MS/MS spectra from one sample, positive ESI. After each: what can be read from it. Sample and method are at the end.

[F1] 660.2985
660.305 6 precursor
624.315 4
623.311 4
506.225 5 C23H32N5O8+
473.222 17
472.219 100
454.209 18
445.228 13
444.224 64
427.197 6
387.202 4
387.166 8
375.167 15
347.171 8
336.156 7
325.151 20 C14H21N4O5+
318.145 8 C16H20N3O4+
290.150 11 C15H20N3O3+
268.129 16 C12H18N3O4+
257.128 14 C15H17N2O2+
250.118 4
229.134 12 C14H17N2O+
211.108 4
189.087 24 C7H13N2O4+
171.077 9 C7H11N2O3+
155.082 25 C7H11N2O2+
127.087 37 C6H11N2O+
120.081 5
Call: C30H42N7O10+; most likely C30H41N7O10 as [M+H]+. No structure assigned. Elutes at 2.1 min.

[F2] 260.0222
260.022 100 precursor
242.012 13 C9H8NO5S+
232.060 9
216.033 2
215.118 3
215.020 4
214.017 69 C8H8NO4S+
198.022 2
196.006 9 C8H6NO3S+
186.993 3
185.985 6 C6H4NO4S+
170.027 5 C7H8NO2S+
168.102 4
168.011 3 C7H6NO2S+
142.032 2
120.081 6
112.021 2
Call: C9H10NO6S+; most likely C9H9NO6S as [M+H]+. No structure assigned. Likely class: Carboxylic acids and derivatives. Elutes at 2.1 min.

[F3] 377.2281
377.228 34 precursor
359.218 19 C17H31N2O6+
359.154 6
359.124 4
358.149 5
316.174 4
312.144 5
286.185 9
285.181 90 C14H25N2O4+
285.117 4
284.113 6
268.174 9
267.170 85 C14H23N2O3+
256.118 4
240.179 5
239.175 76 C13H23N2O2+
239.111 9
238.107 15
231.123 7 C11H19O5+
221.165 11
201.123 11 C9H17N2O3+
195.121 4
194.117 8 C11H16NO2+
188.071 4 C11H10NO2+
130.086 26 C6H12NO2+
129.102 100 C6H13N2O+
120.081 4
116.071 7 C5H10NO2+
Call: C17H33N2O7+; most likely C17H32N2O7 as [M+H]+. No structure assigned. Elutes at 2.1 min.

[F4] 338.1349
338.135 10 precursor
320.124 10 C15H18N3O5+
297.121 11 C14H19NO6+•
293.149 14
292.130 4 C14H18N3O4+
277.138 7
276.134 70 C14H18N3O3+
274.118 5 C14H16N3O3+
259.127 9
258.124 89 C14H16N3O2+
249.143 4
248.139 60 C13H18N3O2+
232.144 27 C13H18N3O+
230.129 29 C13H16N3O+
224.092 14 C11H14NO4+
204.150 10 C12H18N3+
202.134 16 C12H16N3+
155.064 5
154.061 100 C6H8N3O2+
146.081 62 C6H12NO3+
144.102 7 C7H14NO2+
144.066 20 C6H10NO3+
139.075 4 C8H11O2+
128.107 11 C7H14NO+
110.071 4 C5H8N3+
108.056 22 C5H6N3+
102.055 12 C4H8NO2+
100.076 19 C5H10NO+
Call: Best ion formula, uncertain: C15H20N3O6+. Elutes at 2.1 min.

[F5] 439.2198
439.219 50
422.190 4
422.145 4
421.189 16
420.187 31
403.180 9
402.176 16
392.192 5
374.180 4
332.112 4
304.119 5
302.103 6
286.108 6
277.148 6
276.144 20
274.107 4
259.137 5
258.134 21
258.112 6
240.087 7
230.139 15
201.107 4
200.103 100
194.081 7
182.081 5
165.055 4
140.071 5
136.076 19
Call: No annotation. Elutes at 2.1 min.

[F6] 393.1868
359.153 13
358.150 100 C16H24NO8+
341.143 2
340.139 26 C16H22NO7+
314.160 2
286.037 2
284.113 7 C13H18NO6+
278.100 7
268.027 2
266.102 7 C13H16NO5+
256.118 31 C12H18NO5+
239.111 3
238.107 50
220.097 4
210.112 3
194.117 3
174.113 7 C8H16NO3+
166.086 4
120.081 4
103.039 3
Call: Composition C16H29N2O9+; not identified further. This ion alone may not settle the call. Elutes at 2.2 min.

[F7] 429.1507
429.151 12 precursor
412.158 7
386.164 12
385.281 6
385.160 100 C17H25N2O8+
384.213 8
383.145 9 C17H23N2O8+
367.150 10 C17H23N2O7+
341.171 37 C16H25N2O6+
339.155 5 C16H23N2O6+
316.164 5
305.186 5
297.181 25 C15H25N2O4+
295.165 12 C15H23N2O4+
256.082 58 C11H14NO6+
251.176 9 C14H23N2O2+
238.107 5 C12H16NO4+
212.092 13 C10H14NO4+
210.076 8 C10H12NO4+
187.108 8 C8H15N2O3+
168.102 15 C9H14NO2+
166.086 6 C9H12NO2+
155.118 5 C8H15N2O+
132.102 8 C6H14NO2+
130.086 83 C6H12NO2+
130.050 5 C5H8NO3+
116.071 11 C5H10NO2+
110.071 5
Call: Level 4: C18H24N2O10 | [M+H]+. Elutes at 2.2 min.

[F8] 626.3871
537.340 11 C26H45N6O6+
484.312 18 C23H42N5O6+
466.303 14 C23H40N5O5+
439.274 8
438.272 63 C21H36N5O5+
410.277 19 C20H36N5O4+
395.265 29
393.250 8
367.270 18
367.235 34 C18H31N4O4+
340.206 6
339.203 50
311.208 29
297.201 10
296.197 100 C15H26N3O3+
288.192 7 C13H26N3O4+
268.202 7 C14H26N3O2+
268.165 7 C13H22N3O3+
244.108 9 C13H14N3O2+
240.134 26 C11H18N3O3+
214.155 9 C10H20N3O2+
211.144 6 C11H19N2O2+
199.144 17 C10H19N2O2+
198.132 7
197.129 74 C10H17N2O2+
171.149 6 C9H19N2O+
169.134 57 C9H17N2O+
116.071 11 C5H10NO2+
Call: C29H52N7O8+; most likely C29H51N7O8 as [M+H]+. No structure assigned. Likely class: Polypeptides. Elutes at 2.3 min.

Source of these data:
Sample origin: Streptomyces sp. BK447
Acquired on: Q Exactive
Medium: R2A
Material: culture supernatant
Extract: methanol-water (1:1)
Method: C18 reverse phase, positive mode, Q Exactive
Strain: Streptomyces sp. BK447
Study: Populus trees 153 microbial isolates
Keywords: Populus tree, Plant-microbiome
